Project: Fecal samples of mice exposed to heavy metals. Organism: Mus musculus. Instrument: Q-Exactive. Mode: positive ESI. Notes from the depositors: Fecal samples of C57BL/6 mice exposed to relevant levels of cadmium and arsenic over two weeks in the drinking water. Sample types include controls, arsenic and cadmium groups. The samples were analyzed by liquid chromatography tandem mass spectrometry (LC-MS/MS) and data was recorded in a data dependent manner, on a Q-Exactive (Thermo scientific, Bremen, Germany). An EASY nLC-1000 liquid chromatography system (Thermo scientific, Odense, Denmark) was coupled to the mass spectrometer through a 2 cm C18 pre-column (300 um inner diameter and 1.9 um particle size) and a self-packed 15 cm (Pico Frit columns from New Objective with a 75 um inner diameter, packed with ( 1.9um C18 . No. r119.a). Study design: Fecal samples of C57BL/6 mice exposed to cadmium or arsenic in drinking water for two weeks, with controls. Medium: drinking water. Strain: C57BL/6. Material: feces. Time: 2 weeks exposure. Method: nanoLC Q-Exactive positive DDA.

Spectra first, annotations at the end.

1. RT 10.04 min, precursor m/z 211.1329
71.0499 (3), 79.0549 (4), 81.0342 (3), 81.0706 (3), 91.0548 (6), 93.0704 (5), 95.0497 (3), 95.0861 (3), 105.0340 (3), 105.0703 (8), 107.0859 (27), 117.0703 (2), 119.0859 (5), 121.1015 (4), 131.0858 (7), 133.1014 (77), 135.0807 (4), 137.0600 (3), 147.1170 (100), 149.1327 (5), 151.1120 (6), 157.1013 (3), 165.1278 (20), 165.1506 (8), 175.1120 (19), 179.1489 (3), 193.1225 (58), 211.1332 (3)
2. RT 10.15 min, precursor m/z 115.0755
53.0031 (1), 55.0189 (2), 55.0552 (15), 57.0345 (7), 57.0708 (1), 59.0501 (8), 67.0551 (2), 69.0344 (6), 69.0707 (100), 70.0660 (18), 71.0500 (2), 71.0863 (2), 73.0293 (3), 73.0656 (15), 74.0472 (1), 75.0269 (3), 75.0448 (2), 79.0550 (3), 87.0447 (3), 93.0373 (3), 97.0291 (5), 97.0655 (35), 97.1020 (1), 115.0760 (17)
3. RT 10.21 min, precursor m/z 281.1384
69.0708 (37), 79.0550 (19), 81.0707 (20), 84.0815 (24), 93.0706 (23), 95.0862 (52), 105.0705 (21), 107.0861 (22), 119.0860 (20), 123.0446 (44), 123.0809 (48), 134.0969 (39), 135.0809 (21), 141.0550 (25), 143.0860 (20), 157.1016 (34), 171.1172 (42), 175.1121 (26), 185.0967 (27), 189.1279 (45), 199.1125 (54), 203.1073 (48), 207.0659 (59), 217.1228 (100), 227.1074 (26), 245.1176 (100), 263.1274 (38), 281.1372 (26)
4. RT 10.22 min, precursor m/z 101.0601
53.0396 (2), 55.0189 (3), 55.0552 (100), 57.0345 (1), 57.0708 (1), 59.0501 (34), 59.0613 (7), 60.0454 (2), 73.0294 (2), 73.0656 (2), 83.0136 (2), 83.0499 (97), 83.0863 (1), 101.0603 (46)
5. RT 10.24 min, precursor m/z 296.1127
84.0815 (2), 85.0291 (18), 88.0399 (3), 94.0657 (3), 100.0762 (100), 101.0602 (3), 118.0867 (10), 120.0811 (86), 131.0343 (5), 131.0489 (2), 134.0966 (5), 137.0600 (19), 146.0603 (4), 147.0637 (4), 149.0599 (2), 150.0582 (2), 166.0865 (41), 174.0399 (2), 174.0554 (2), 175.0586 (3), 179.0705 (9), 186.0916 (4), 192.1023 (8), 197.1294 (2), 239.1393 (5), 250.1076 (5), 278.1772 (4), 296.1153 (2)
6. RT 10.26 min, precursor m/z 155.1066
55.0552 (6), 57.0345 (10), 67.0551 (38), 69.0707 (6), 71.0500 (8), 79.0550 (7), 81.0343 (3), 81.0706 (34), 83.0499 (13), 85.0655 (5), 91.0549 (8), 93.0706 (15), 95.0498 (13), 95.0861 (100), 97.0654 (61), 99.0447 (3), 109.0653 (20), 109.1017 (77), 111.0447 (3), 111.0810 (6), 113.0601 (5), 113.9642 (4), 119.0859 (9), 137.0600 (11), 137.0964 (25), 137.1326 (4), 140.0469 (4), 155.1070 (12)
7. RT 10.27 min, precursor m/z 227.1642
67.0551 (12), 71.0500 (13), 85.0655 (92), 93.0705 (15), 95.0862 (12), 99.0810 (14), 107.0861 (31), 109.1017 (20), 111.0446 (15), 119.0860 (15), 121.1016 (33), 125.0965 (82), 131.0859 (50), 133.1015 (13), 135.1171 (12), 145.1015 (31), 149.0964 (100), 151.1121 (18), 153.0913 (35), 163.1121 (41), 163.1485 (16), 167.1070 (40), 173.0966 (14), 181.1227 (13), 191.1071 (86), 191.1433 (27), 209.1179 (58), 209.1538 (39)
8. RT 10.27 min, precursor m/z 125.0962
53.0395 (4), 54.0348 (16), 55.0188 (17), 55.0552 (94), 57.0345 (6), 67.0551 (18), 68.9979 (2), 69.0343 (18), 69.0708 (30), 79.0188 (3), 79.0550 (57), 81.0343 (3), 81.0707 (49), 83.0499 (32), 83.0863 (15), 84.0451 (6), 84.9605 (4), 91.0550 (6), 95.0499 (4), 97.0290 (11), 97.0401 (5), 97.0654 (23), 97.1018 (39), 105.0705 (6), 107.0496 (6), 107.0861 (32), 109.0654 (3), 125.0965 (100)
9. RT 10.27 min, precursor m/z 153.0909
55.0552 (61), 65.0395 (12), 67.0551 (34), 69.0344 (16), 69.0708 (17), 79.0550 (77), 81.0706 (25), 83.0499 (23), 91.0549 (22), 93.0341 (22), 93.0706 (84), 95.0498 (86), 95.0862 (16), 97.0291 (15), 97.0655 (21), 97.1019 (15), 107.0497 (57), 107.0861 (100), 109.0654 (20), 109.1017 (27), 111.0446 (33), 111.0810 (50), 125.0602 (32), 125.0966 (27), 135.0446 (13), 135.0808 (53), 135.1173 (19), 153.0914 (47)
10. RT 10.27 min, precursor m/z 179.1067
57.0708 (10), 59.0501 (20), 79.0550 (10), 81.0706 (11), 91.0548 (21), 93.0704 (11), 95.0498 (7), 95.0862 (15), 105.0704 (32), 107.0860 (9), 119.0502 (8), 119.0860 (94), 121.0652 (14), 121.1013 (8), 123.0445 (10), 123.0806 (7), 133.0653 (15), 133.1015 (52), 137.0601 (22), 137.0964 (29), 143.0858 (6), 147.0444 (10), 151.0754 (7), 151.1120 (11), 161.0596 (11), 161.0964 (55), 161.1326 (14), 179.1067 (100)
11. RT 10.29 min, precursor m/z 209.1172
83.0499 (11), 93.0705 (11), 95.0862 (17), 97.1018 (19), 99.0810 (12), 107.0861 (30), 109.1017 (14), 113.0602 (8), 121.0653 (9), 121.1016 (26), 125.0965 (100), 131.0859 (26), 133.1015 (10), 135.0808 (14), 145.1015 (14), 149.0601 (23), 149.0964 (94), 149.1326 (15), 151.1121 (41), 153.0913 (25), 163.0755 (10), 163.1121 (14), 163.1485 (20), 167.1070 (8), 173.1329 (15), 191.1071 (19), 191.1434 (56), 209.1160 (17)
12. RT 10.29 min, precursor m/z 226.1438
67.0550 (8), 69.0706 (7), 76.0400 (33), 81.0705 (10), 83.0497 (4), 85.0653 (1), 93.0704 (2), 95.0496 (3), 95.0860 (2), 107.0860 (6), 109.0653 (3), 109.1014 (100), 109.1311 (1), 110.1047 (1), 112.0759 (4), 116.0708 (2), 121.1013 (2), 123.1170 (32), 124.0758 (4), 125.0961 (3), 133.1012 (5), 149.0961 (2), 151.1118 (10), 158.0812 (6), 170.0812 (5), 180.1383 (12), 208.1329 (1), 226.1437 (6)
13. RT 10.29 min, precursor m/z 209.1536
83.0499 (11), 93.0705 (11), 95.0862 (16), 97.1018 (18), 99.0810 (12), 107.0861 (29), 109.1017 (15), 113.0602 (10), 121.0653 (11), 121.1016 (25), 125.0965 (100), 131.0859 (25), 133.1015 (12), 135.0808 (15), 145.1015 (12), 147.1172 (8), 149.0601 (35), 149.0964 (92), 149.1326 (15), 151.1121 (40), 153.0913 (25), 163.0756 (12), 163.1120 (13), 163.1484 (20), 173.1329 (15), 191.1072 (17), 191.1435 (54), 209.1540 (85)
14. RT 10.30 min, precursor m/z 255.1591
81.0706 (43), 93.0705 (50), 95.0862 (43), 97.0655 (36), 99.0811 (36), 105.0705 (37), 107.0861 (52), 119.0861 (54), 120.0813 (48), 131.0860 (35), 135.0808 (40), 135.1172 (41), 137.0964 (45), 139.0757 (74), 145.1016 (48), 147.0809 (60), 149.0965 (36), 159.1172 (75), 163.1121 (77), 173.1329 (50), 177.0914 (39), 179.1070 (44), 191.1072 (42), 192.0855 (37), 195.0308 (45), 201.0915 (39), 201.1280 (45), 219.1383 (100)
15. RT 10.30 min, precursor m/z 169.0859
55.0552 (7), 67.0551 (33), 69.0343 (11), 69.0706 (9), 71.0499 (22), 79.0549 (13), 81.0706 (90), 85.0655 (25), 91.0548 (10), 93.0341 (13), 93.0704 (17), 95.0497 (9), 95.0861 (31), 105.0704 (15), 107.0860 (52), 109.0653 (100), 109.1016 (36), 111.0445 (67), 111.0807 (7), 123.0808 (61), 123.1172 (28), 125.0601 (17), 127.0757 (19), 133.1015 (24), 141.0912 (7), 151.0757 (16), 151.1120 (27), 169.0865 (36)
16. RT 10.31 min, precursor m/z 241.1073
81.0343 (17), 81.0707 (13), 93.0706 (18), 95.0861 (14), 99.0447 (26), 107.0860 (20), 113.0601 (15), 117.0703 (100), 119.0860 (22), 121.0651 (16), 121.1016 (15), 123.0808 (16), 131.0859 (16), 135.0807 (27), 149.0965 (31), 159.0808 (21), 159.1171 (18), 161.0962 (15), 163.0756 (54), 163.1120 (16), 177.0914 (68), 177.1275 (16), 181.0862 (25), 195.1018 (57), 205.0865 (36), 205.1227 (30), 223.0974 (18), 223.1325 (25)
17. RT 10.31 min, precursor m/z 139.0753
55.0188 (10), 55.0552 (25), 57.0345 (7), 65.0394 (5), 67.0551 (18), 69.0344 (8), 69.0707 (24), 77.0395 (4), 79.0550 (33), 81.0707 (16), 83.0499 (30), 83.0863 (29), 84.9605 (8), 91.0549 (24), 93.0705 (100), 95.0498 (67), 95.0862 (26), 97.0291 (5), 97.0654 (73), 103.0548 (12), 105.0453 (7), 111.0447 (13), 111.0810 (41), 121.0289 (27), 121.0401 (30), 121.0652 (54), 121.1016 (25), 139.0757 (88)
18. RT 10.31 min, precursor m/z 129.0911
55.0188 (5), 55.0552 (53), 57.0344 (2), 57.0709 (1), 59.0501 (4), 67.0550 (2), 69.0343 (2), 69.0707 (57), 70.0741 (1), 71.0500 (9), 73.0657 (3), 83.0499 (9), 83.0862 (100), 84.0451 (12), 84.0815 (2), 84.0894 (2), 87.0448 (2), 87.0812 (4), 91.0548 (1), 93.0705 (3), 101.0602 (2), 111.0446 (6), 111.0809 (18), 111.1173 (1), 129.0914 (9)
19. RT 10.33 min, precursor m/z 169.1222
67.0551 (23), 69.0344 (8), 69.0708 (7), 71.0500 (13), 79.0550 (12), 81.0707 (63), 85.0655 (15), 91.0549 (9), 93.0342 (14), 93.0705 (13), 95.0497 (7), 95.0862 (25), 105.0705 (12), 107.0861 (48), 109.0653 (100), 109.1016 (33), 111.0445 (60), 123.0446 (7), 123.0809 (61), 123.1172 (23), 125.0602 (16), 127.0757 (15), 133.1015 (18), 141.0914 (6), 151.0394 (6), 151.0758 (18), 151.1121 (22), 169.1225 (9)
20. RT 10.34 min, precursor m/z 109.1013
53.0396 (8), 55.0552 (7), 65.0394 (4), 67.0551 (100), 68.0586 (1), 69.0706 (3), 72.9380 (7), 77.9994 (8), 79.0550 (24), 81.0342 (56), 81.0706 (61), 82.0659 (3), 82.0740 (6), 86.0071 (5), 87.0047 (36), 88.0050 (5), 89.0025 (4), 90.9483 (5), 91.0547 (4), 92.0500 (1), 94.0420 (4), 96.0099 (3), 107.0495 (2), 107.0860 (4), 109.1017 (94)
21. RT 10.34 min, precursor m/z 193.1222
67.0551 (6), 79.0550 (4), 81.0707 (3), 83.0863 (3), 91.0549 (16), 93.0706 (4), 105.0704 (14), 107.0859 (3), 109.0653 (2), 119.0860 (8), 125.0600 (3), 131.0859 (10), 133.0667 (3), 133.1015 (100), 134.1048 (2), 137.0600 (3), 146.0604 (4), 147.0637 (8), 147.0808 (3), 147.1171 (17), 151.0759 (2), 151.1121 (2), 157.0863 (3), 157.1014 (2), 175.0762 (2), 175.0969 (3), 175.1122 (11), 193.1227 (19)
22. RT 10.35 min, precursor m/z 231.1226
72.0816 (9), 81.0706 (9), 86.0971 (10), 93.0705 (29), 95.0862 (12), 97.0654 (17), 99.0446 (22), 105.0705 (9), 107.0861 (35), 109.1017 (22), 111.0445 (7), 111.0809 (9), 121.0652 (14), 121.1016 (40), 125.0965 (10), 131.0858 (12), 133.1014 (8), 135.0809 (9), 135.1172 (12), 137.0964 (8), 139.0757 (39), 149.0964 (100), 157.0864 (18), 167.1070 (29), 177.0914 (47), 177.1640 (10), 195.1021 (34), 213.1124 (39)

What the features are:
1 (211.1329): Fragment formulas: 147.1170 C11H15+, 133.1014 C10H13+. The ion is C12H19O3+. Confidence 1.00.
2 (115.0755): Precursor ion composition C6H11O2+; no structure assigned.
3 (281.1384): Formula C15H20O5 ([M+H]+), rings plus double bonds: 6. No structure assigned.
4 (101.0601): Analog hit: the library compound | Cc1cc(O)c(C)o1 | [M+H]+ | delta -12.0000 | -C. Formula C5H8O2, [M+H]+. The link is tentative.
5 (296.1127): Likely formula C14H17NO6 ([M+H]+, ion C14H18NO6+). Likely class: Carboxylic acids and derivatives.
6 (155.1066): Likely formula C9H14O2 ([M+H]+, ion C9H15O2+).
Structure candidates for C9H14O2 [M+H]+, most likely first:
  5-pent-1-enyloxolan-2-one, CCCC=CC1CCC(=O)O1 0.21
  other 0.79
7 (227.1642): Likely formula C13H22O3 ([M+H]+, ion C13H23O3+).
8 (125.0962): The ion is C8H13O+.
9 (153.0909): The ion is C9H13O2+.
10 (179.1067): The ion is C11H15O2+.
11 (209.1172): The ion is C12H17O3+.
12 (226.1438): Main product ions: 109.1014 C8H13+, 76.0400 C2H6NO2+. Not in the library, but it fragments like *N=CC(=O)O with * = one 8:1 acyl chain offset by +28.0313 = +C2H4. That gives C12H19NO3 ([M+H]+). Treat the relationship as a lead only.
13 (209.1536): The ion is C13H21O2+.
14 (255.1591): Precursor ion composition C14H23O4+; no structure assigned.
15 (169.0859): The ion is C9H13O3+. May be an in-source fragment. Confidence 1.00.
16 (241.1073): Fragments: 195.1018 C11H15O3+, 177.0914 C11H13O2+, 163.0756 C10H11O2+, 117.0703 C9H9+. Likely formula C12H16O5 ([M+H]+, ion C12H17O5+). Confidence 0.91.
Structure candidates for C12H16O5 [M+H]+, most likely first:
  2-carboxyethyl-5-furanpentanoic acid, O=C(O)CCCCc1ccc(CCC(=O)O)o1 0.18
  3-methyl-5-carboxypropyl-2-furanpropanoic acid, Cc1cc(CCCC(=O)O)oc1CCC(=O)O 0.04
  other 0.78
17 (139.0753): The ion is C8H11O2+.
18 (129.0911): Fragment formulas: 83.0862 C6H11+, 69.0707 C5H9+. Likely formula C7H12O2 ([M+H]+, ion C7H13O2+). Confidence 0.90.
19 (169.1222): The ion is C10H17O2+.
20 (109.1013): Assigned ions: 81.0706 C6H9+, 79.0550 C6H7+, 67.0551 C5H7+. The ion is C8H13+. Confidence 1.00.
21 (193.1222): Main product ions: 147.1171 C11H15+, 133.1015 C10H13+. The ion is C12H17O2+. Confidence 1.00.
22 (231.1226): Likely formula C11H18O5 ([M+H]+, ion C11H19O5+).
